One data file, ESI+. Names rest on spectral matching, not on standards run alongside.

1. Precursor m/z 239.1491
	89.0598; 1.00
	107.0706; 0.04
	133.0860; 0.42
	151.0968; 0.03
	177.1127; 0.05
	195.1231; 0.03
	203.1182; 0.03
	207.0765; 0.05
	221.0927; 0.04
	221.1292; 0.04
Composition C10H23O6+; not identified further. Likely class: Organooxygen compounds. Possibly formed in the source. Estimated probability 1.00. tR 134 s.
Annotated peaks: m/z 89.0598 C4H9O2+ | m/z 133.0860 C6H13O3+ | m/z 177.1127 C8H17O4+ (C2H6O2 lost)

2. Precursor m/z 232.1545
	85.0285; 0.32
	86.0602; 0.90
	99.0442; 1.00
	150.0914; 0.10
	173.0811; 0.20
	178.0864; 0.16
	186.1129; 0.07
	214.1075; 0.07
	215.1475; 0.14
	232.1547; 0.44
Composition C11H22NO4+; not identified further. Estimated probability 0.99. tR 136 s.
Annotated peaks: m/z 85.0285 C4H5O2+ | m/z 86.0602 C4H8NO+ | m/z 99.0442 C5H7O2+ | m/z 150.0914 C9H12NO+ (C2H10O3 lost) | m/z 173.0811 C8H13O4+ (C3H9N lost) | m/z 186.1129 C9H16NO3+ (C2H6O lost) | m/z 232.1547 C11H22NO4+ (precursor)

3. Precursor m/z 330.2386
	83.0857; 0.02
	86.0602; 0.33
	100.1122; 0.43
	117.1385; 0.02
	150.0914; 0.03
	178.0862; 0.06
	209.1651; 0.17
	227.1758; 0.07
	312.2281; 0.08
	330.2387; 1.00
Composition C16H32N3O4+; not identified further. Estimated probability 0.99. tR 138 s.
Annotated peaks: m/z 83.0857 C6H11+ | m/z 86.0602 C4H8NO+ | m/z 100.1122 C6H14N+ | m/z 117.1385 C6H17N2+ | m/z 150.0914 C9H12NO+ | m/z 178.0862 C10H12NO2+ | m/z 209.1651 C12H21N2O+ | m/z 227.1758 C12H23N2O2+ | m/z 312.2281 C16H30N3O3+ (H2O lost) | m/z 330.2387 C16H32N3O4+ (precursor)

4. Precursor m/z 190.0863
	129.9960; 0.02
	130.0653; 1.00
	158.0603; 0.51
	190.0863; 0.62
C11H12NO2+; most likely C11H11NO2 as [M+H]+. No structure assigned. Estimated probability 0.93. tR 139 s.
Chance of each structure for C11H11NO2 [M+H]+: 5-(methoxymethyl)quinolin-8-ol, COCc1ccc(O)c2ncccc12, p=8% | methyl 1-methyl-1H-indole-3-carboxylate, COC(=O)c1cn(C)c2ccccc12, p=5% | not listed, p=87%
Annotated peaks: m/z 130.0653 C9H8N+ (C2H4O2 lost) | m/z 158.0603 C10H8NO+ (CH4O lost) | m/z 190.0863 C11H12NO2+ (precursor)

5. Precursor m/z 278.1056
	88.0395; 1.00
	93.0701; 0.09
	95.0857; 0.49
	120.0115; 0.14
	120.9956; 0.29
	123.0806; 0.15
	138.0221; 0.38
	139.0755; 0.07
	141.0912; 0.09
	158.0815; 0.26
Composition C11H20NO5S+; not identified further. Likely class: Carboxylic acids and derivatives. Estimated probability 1.00. tR 140 s.
Annotated peaks: m/z 88.0395 C3H6NO2+ | m/z 93.0701 C7H9+ | m/z 95.0857 C7H11+ | m/z 120.0115 C3H6NO2S+ | m/z 120.9956 C3H5O3S+ | m/z 123.0806 C8H11O+ | m/z 138.0221 C3H8NO3S+ | m/z 139.0755 C8H11O2+ | m/z 141.0912 C8H13O2+ | m/z 158.0815 C7H12NO3+

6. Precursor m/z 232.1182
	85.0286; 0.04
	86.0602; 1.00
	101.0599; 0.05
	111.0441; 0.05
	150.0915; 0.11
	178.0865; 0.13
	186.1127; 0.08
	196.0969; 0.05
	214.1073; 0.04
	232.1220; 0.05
C10H18NO5+; most likely C10H17NO5 as [M+H]+. No structure assigned. Likely class: Carboxylic acids and derivatives. Estimated probability 0.99. tR 143 s.
Chance of each structure for C10H17NO5 [M+H]+: 6-(3-carboxypropylamino)-6-oxohexanoic acid, O=C(O)CCCCC(=O)NCCCC(=O)O (in silico), p=15% | not listed, p=85%
Annotated peaks: m/z 85.0286 C4H5O2+ | m/z 86.0602 C4H8NO+ | m/z 101.0599 C5H9O2+ | m/z 111.0441 C6H7O2+ | m/z 150.0915 C9H12NO+ (CH6O4 lost) | m/z 178.0865 C10H12NO2+ (3 H2O lost) | m/z 186.1127 C9H16NO3+ (CH2O2 lost) | m/z 196.0969 C10H14NO3+ (2 H2O lost)

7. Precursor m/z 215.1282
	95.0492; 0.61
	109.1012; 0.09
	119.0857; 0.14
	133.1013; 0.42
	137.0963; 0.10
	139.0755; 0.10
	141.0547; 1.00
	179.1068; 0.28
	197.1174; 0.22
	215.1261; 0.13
C11H19O4+; most likely C11H18O4 as [M+H]+. No structure assigned. Estimated probability 0.99. tR 145 s.
Annotated peaks: m/z 95.0492 C6H7O+ | m/z 109.1012 C8H13+ | m/z 119.0857 C9H11+ (C2H8O4 lost) | m/z 133.1013 C10H13+ (CH6O4 lost) | m/z 137.0963 C9H13O+ (C2H6O3 lost) | m/z 139.0755 C8H11O2+ (C3H8O2 lost) | m/z 141.0547 C7H9O3+ (C4H10O lost) | m/z 179.1068 C11H15O2+ (2 H2O lost) | m/z 197.1174 C11H17O3+ (H2O lost) | m/z 215.1261 C11H19O4+ (precursor)

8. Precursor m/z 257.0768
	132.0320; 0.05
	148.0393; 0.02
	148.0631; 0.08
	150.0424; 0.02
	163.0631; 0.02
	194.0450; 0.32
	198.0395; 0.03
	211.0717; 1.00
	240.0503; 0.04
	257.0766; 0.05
C10H13N2O6+; most likely C10H12N2O6 as [M+H]+. No structure assigned. Likely class: Carboxylic acids and derivatives. Estimated probability 1.00. tR 149 s.
Annotated peaks: m/z 194.0450 C9H8NO4+ (CH5NO2 lost) | m/z 211.0717 C9H11N2O4+ (CH2O2 lost) | m/z 257.0766 C10H13N2O6+ (precursor)

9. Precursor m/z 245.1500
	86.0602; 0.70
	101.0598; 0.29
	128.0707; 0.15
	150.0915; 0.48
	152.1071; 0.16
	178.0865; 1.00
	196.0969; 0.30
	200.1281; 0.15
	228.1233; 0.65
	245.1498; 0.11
Composition C11H21N2O4+; not identified further. Estimated probability 0.99. tR 156 s.
Annotated peaks: m/z 86.0602 C4H8NO+ | m/z 101.0598 C5H9O2+ | m/z 128.0707 C6H10NO2+ | m/z 150.0915 C9H12NO+ (C2H9NO3 lost) | m/z 152.1071 C9H14NO+ (C2H7NO3 lost) | m/z 178.0865 C10H12NO2+ (CH9NO2 lost) | m/z 196.0969 C10H14NO3+ (CH7NO lost) | m/z 200.1281 C10H18NO3+ (CH3NO lost) | m/z 228.1233 C11H18NO4+ (NH3 lost) | m/z 245.1498 C11H21N2O4+ (precursor)

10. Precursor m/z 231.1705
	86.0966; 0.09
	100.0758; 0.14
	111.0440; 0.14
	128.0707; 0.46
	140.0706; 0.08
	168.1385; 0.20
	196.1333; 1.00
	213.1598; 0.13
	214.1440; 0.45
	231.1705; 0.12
C11H23N2O3+; most likely C11H22N2O3 as [M+H]+. No structure assigned. Likely class: Fatty Acyls. Estimated probability 0.71. tR 156 s.
Chance of each structure for C11H22N2O3 [M+H]+: NC(=O)CCCCC(=O)NCCCCCO (in silico), p=14% | not listed, p=86%
Annotated peaks: m/z 86.0966 C5H12N+ | m/z 100.0758 C5H10NO+ | m/z 111.0440 C6H7O2+ | m/z 128.0707 C6H10NO2+ | m/z 168.1385 C10H18NO+ (CH5NO2 lost) | m/z 196.1333 C11H18NO2+ (H2O + NH3 lost) | m/z 213.1598 C11H21N2O2+ (H2O lost) | m/z 214.1440 C11H20NO3+ (NH3 lost) | m/z 231.1705 C11H23N2O3+ (precursor)

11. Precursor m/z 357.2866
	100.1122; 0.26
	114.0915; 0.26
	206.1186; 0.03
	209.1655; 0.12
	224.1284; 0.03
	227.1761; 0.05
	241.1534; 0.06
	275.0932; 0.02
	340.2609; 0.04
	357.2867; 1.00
C18H37N4O3+; most likely C18H36N4O3 as [M+H]+. No structure assigned. Estimated probability 0.95. tR 158 s.
Annotated peaks: m/z 100.1122 C6H14N+ | m/z 114.0915 C6H12NO+ | m/z 209.1655 C12H21N2O+ | m/z 227.1761 C12H23N2O2+ | m/z 340.2609 C18H34N3O3+ (NH3 lost) | m/z 357.2867 C18H37N4O3+ (precursor)

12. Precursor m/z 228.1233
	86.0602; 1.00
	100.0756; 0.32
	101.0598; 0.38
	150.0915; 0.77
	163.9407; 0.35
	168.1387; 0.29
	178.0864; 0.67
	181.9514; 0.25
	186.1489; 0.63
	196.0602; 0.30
Composition C11H18NO4+; not identified further. Estimated probability 1.00. tR 159 s.
Annotated peaks: m/z 86.0602 C4H8NO+ | m/z 100.0756 C5H10NO+ | m/z 101.0598 C5H9O2+ | m/z 150.0915 C9H12NO+ (C2H6O3 lost) | m/z 178.0864 C10H12NO2+ (CH6O2 lost)

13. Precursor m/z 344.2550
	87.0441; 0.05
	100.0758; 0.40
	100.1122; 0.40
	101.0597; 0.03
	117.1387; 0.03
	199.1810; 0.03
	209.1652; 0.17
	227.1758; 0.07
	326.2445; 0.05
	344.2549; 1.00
C17H34N3O4+; most likely C17H33N3O4 as [M+H]+. No structure assigned. Estimated probability 0.98. tR 164 s.
Chance of each structure for C17H33N3O4 [M+H]+: NCCCCCCNC(=O)CCCCC(=O)NCCCCC(=O)O (in silico), p=17% | not listed, p=83%
Annotated peaks: m/z 87.0441 C4H7O2+ | m/z 100.0758 C5H10NO+ | m/z 100.1122 C6H14N+ | m/z 101.0597 C5H9O2+ | m/z 117.1387 C6H17N2+ | m/z 199.1810 C11H23N2O+ | m/z 209.1652 C12H21N2O+ | m/z 227.1758 C12H23N2O2+ | m/z 326.2445 C17H32N3O3+ (H2O lost) | m/z 344.2549 C17H34N3O4+ (precursor)

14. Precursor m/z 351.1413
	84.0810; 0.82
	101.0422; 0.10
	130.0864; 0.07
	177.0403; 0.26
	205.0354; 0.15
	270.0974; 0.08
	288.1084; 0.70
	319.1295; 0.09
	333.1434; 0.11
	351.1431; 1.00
C14H27N2O4S2+; most likely C14H26N2O4S2 as [M+H]+. No structure assigned. Estimated probability 0.92. tR 166 s.
Annotated peaks: m/z 84.0810 C5H10N+ | m/z 101.0422 C5H9S+ | m/z 130.0864 C6H12NO2+ | m/z 177.0403 C7H13OS2+ | m/z 205.0354 C8H13O2S2+ | m/z 288.1084 C13H22NO2S2+ (CH5NO2 lost) | m/z 351.1431 C14H27N2O4S2+ (precursor)

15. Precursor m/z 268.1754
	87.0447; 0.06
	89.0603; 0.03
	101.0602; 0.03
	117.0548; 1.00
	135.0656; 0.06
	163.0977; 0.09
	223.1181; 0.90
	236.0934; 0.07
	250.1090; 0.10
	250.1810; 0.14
C11H26NO6+; most likely C11H22O6 as [M+NH4]+. No structure assigned. Likely class: Carboxylic acids and derivatives. Estimated probability 0.96. tR 169 s.
Chance of each structure for C11H22O6 [M+NH4]+: methyl 2-[2-[2-(2-ethoxyethoxy)ethoxy]ethoxy]acetate, CCOCCOCCOCCOCC(=O)OC, p=11% | not listed, p=89%
Annotated peaks: m/z 87.0447 C4H7O2+ | m/z 117.0548 C5H9O3+ | m/z 135.0656 C5H11O4+ | m/z 163.0977 C7H15O4+ | m/z 223.1181 C9H19O6+ (C2H7N lost)

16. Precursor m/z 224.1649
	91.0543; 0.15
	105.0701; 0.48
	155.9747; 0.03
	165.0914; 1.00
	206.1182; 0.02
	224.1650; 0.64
Composition C13H22NO2+; not identified further. Estimated probability 1.00. tR 173 s.
Annotated peaks: m/z 91.0543 C7H7+ | m/z 105.0701 C8H9+ | m/z 165.0914 C10H13O2+ (C3H9N lost) | m/z 224.1650 C13H22NO2+ (precursor)

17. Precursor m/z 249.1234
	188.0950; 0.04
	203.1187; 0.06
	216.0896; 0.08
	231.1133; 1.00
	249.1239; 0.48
C13H17N2O3+; most likely C13H16N2O3 as [M+H]+. No structure assigned. Estimated probability 0.74. tR 174 s.
Chance of each structure for C13H16N2O3 [M+H]+: CC1=C(N2CC2)C(=O)C(CCO)=C(N2CC2)C1=O, p=7% | Cc1c(CO)c2c(n1C)C(=O)C=C(N(C)C)C2=O, p=7% | not listed, p=86%
Annotated peaks: m/z 203.1187 C12H15N2O+ (CH2O2 lost) | m/z 231.1133 C13H15N2O2+ (H2O lost) | m/z 249.1239 C13H17N2O3+ (precursor)

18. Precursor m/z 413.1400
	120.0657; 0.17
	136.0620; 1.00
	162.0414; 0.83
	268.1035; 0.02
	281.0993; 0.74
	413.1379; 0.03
[M+H]+ of N6-Threonylcarbamoyladenosine (C15H20N6O8); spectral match. CC(O)C(NC(=O)Nc1ncnc2c1ncn2C1OC(CO)C(O)C1O)C(=O)O. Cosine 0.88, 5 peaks. tR 176 s.
Annotated peaks: m/z 120.0657 C4H10NO3+ from *NC(C(=O)O)C(C)O | m/z 136.0620 C5H6N5+ protonated adenine | m/z 162.0414 C6H4N5O+ | m/z 281.0993 C10H13N6O4+ from *n1cnc2c(NC(=O)NC(C(=O)O)C(C)O)ncnc21 | m/z 413.1379 C15H21N6O8+ (precursor)

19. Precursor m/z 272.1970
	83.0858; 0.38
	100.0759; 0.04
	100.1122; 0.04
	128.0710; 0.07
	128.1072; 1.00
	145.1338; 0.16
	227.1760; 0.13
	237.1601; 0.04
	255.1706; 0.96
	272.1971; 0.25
Composition C13H26N3O3+; not identified further. Estimated probability 0.96. tR 179 s.
Annotated peaks: m/z 83.0858 C6H11+ | m/z 100.0759 C5H10NO+ | m/z 100.1122 C6H14N+ | m/z 128.0710 C6H10NO2+ | m/z 128.1072 C7H14NO+ | m/z 145.1338 C7H17N2O+ | m/z 227.1760 C12H23N2O2+ (CH3NO lost) | m/z 255.1706 C13H23N2O3+ (NH3 lost) | m/z 272.1971 C13H26N3O3+ (precursor)

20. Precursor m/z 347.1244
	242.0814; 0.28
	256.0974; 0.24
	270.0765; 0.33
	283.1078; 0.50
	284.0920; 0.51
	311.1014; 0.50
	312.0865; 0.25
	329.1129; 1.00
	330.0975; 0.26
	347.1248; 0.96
Composition C17H19N2O6+; not identified further. Estimated probability 0.97. tR 182 s.
Annotated peaks: m/z 242.0814 C14H12NO3+ | m/z 256.0974 C15H14NO3+ (C2H5NO3 lost) | m/z 270.0765 C15H12NO4+ (C2H7NO2 lost) | m/z 283.1078 C16H15N2O3+ (CH2O2 + H2O lost) | m/z 284.0920 C16H14NO4+ (CH5NO2 lost) | m/z 312.0865 C17H14NO5+ (H2O + NH3 lost) | m/z 329.1129 C17H17N2O5+ (H2O lost) | m/z 330.0975 C17H16NO6+ (NH3 lost) | m/z 347.1248 C17H19N2O6+ (precursor)

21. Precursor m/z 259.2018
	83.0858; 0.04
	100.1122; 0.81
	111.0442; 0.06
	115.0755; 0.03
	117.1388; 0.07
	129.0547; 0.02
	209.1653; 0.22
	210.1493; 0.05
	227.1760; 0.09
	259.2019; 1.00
C13H27N2O3+; most likely C13H26N2O3 as [M+H]+. No structure assigned. Estimated probability 0.99. tR 185 s.
Chance of each structure for C13H26N2O3 [M+H]+: methyl 6-(6-aminohexylamino)-6-oxohexanoate, COC(=O)CCCCC(=O)NCCCCCCN, p=45% | 7-(6-aminohexylamino)-7-oxoheptanoic acid, NCCCCCCNC(=O)CCCCCC(=O)O, p=18% | not listed, p=37%
Annotated peaks: m/z 83.0858 C6H11+ | m/z 100.1122 C6H14N+ | m/z 111.0442 C6H7O2+ | m/z 117.1388 C6H17N2+ | m/z 209.1653 C12H21N2O+ (CH6O2 lost) | m/z 210.1493 C12H20NO2+ (CH7NO lost) | m/z 227.1760 C12H23N2O2+ (CH4O lost) | m/z 259.2019 C13H27N2O3+ (precursor)

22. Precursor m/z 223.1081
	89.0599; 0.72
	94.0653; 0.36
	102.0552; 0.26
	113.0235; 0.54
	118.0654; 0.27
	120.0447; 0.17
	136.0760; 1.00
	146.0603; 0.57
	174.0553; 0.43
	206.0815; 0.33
C11H15N2O3+; most likely C11H14N2O3 as [M+H]+. No structure assigned. Likely class: Organooxygen compounds. Estimated probability 0.96. tR 187 s.
Chance of each structure for C11H14N2O3 [M+H]+: methyl 2-amino-4-(2-aminophenyl)-4-oxobutanoate, COC(=O)C(N)CC(=O)c1ccccc1N (in silico), p=22% | not listed, p=78%
Annotated peaks: m/z 94.0653 C6H8N+ | m/z 102.0552 C4H8NO2+ | m/z 113.0235 C5H5O3+ | m/z 118.0654 C8H8N+ | m/z 120.0447 C7H6NO+ | m/z 136.0760 C8H10NO+ (C3H5NO2 lost) | m/z 146.0603 C9H8NO+ (C2H7NO2 lost) | m/z 174.0553 C10H8NO2+ (CH7NO lost) | m/z 206.0815 C11H12NO3+ (NH3 lost)

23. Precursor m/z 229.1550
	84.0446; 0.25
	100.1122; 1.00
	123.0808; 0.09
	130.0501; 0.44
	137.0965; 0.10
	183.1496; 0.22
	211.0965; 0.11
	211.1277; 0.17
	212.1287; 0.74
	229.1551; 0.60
C11H21N2O3+; most likely C11H20N2O3 as [M+H]+. No structure assigned. Estimated probability 0.94. tR 187 s.
Chance of each structure for C11H20N2O3 [M+H]+: 2-amino-5-(cyclohexylamino)-5-oxopentanoic acid, NC(CCC(=O)NC1CCCCC1)C(=O)O, p=49% | not listed, p=51%
Annotated peaks: m/z 84.0446 C4H6NO+ | m/z 100.1122 C6H14N+ | m/z 123.0808 C8H11O+ | m/z 130.0501 C5H8NO3+ (C6H13N lost) | m/z 137.0965 C9H13O+ (C2H8N2O2 lost) | m/z 183.1496 C10H19N2O+ (CH2O2 lost) | m/z 212.1287 C11H18NO3+ (NH3 lost) | m/z 229.1551 C11H21N2O3+ (precursor)

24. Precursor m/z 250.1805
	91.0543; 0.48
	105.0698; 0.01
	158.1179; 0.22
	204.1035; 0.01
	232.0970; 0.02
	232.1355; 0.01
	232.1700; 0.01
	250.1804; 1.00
C15H24NO2+; most likely C15H24NO2 as [M]+. No structure assigned. Estimated probability 0.90. tR 189 s.
Chance of each structure: C[N+](C)(CCCCCC(=O)O)Cc1ccccc1 as [M]+ (in silico), p=21% | 8-(benzylamino)octanoic acid, O=C(O)CCCCCCCNCc1ccccc1 as [M+H]+, p=3% | not listed, p=76%
Annotated peaks: m/z 91.0543 C7H7+ | m/z 158.1179 C8H16NO2+ (C7H8 lost) | m/z 250.1804 C15H24NO2+ (precursor)

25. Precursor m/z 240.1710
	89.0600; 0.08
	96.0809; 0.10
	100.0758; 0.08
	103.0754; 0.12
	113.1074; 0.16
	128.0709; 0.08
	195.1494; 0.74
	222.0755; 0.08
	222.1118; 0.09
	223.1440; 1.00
Composition C12H22N3O2+; not identified further. Estimated probability 1.00. tR 190 s.
Chance of each structure for C12H21N3O2 [M+H]+: N#CCCCCCNC(=O)CCCCC(N)=O (in silico), p=15% | not listed, p=85%
Annotated peaks: m/z 96.0809 C6H10N+ | m/z 100.0758 C5H10NO+ | m/z 103.0754 C5H11O2+ | m/z 113.1074 C6H13N2+ | m/z 128.0709 C6H10NO2+ | m/z 195.1494 C11H19N2O+ (CH3NO lost) | m/z 223.1440 C12H19N2O2+ (NH3 lost)

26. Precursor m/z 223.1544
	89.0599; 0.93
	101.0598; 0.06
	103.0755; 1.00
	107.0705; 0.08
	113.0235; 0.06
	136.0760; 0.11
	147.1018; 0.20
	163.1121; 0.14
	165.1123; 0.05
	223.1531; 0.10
C10H23O5+; most likely C10H22O5 as [M+H]+. No structure assigned. Likely class: Organooxygen compounds. Estimated probability 0.96. tR 191 s.
Chance of each structure for C10H22O5 [M+H]+: CC(O)COC(C)COCCOCCO (in silico), p=16% | 2-[2-[2-(2-hydroxyethoxy)ethoxy]propoxy]propan-1-ol, CC(CO)OCC(C)OCCOCCO, p=8% | CC(CO)OC(C)COCCOCCO (in silico), p=3% | not listed, p=73%
Annotated peaks: m/z 89.0599 C4H9O2+ | m/z 101.0598 C5H9O2+ | m/z 103.0755 C5H11O2+ | m/z 107.0705 C4H11O3+ | m/z 147.1018 C7H15O3+ (C3H8O2 lost) | m/z 165.1123 C7H17O4+ (C3H6O lost) | m/z 223.1531 C10H23O5+ (precursor)

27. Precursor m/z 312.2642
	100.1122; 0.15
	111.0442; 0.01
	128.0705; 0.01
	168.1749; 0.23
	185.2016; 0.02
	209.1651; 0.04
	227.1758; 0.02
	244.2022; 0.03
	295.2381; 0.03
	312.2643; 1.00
Composition C17H34N3O2+; not identified further. Estimated probability 0.97. tR 193 s.
Annotated peaks: m/z 100.1122 C6H14N+ | m/z 111.0442 C6H7O2+ | m/z 128.0705 C6H10NO2+ | m/z 168.1749 C11H22N+ | m/z 185.2016 C11H25N2+ | m/z 209.1651 C12H21N2O+ | m/z 227.1758 C12H23N2O2+ (C5H11N lost) | m/z 244.2022 C12H26N3O2+ (C5H8 lost) | m/z 295.2381 C17H31N2O2+ (NH3 lost) | m/z 312.2643 C17H34N3O2+ (precursor)

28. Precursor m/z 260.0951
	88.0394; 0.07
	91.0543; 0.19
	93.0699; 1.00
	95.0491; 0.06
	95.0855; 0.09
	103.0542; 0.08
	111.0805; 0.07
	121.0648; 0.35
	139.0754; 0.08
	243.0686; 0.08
Composition C11H18NO4S+; not identified further. Estimated probability 1.00. tR 195 s.
Annotated peaks: m/z 88.0394 C3H6NO2+ | m/z 91.0543 C7H7+ | m/z 93.0699 C7H9+ | m/z 95.0491 C6H7O+ | m/z 95.0855 C7H11+ | m/z 103.0542 C8H7+ | m/z 111.0805 C7H11O+ | m/z 121.0648 C8H9O+ | m/z 139.0754 C8H11O2+ | m/z 243.0686 C11H15O4S+ (NH3 lost)

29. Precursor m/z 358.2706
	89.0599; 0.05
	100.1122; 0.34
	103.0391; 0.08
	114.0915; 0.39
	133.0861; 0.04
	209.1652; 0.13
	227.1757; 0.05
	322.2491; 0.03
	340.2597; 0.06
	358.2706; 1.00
C18H36N3O4+; most likely C18H35N3O4 as [M+H]+. No structure assigned. Likely class: Fatty Acyls. Estimated probability 0.95. tR 195 s.
Chance of each structure for C18H35N3O4 [M+H]+: 6-[6-(6-aminohexanoylamino)hexanoylamino]hexanoic acid, NCCCCCC(=O)NCCCCCC(=O)NCCCCCC(=O)O, p=6% | NCCCCCCNC(=O)CCCCC(=O)NCCCCCC(=O)O (in silico), p=5% | not listed, p=89%
Annotated peaks: m/z 100.1122 C6H14N+ | m/z 103.0391 C4H7O3+ | m/z 114.0915 C6H12NO+ | m/z 209.1652 C12H21N2O+ | m/z 227.1757 C12H23N2O2+ | m/z 322.2491 C18H32N3O2+ (2 H2O lost) | m/z 340.2597 C18H34N3O3+ (H2O lost) | m/z 358.2706 C18H36N3O4+ (precursor)

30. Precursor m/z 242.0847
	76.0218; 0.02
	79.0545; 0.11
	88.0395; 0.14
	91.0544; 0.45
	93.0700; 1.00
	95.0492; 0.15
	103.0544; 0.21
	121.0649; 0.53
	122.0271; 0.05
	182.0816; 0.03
C11H16NO3S+; most likely C11H15NO3S as [M+H]+. No structure assigned. Estimated probability 0.89. tR 196 s.
Annotated peaks: m/z 79.0545 C6H7+ | m/z 88.0395 C3H6NO2+ | m/z 91.0544 C7H7+ | m/z 93.0700 C7H9+ | m/z 95.0492 C6H7O+ | m/z 103.0544 C8H7+ | m/z 121.0649 C8H9O+ | m/z 122.0271 C3H8NO2S+

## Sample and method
Species: Pseudo-nitzschia subpacifica
Acquired on: Q-Exactive
Extract: unfiltered
Material: culture dissolved organic matter
Dataset: Pseudonitzschia Metabolomes
Accession: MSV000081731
